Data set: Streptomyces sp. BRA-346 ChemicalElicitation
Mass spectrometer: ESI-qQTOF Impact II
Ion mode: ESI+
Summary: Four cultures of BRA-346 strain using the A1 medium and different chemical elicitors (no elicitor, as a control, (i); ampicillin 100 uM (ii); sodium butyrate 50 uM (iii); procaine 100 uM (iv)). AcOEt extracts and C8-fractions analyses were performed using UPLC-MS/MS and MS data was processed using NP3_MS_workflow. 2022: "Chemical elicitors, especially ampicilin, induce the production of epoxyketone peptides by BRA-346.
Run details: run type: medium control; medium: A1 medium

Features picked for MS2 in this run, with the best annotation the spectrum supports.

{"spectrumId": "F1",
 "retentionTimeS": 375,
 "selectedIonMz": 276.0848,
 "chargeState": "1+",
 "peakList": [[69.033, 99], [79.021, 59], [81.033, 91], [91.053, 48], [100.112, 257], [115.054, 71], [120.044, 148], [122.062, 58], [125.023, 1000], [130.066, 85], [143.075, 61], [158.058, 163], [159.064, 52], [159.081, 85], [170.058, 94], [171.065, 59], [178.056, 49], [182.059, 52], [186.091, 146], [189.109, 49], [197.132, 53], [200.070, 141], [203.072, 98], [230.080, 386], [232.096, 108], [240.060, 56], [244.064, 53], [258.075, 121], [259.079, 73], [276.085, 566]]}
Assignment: Ion C14H14NO5+, likely [M+H]+ of C14H13NO5; structure open.

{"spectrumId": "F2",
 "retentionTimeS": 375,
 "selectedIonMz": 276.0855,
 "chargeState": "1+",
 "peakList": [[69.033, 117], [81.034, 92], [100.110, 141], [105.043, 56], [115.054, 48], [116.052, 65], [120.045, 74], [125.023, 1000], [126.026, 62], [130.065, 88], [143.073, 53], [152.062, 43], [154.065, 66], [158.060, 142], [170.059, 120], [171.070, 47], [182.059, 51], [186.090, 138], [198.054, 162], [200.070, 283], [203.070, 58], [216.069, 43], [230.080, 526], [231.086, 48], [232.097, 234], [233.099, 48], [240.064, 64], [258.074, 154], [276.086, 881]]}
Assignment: Ion C14H14NO5+, likely [M+H]+ of C14H13NO5; structure open. Class: Benzene and substituted derivatives.

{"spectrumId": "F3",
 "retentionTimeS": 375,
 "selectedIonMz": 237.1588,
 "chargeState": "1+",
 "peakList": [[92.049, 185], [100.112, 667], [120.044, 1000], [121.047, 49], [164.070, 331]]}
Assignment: Neutral formula C13H20N2O2 ([M+H]+); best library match Procaine, SMILES CCN(CC)CCOC(=O)c1ccc(N)cc1.
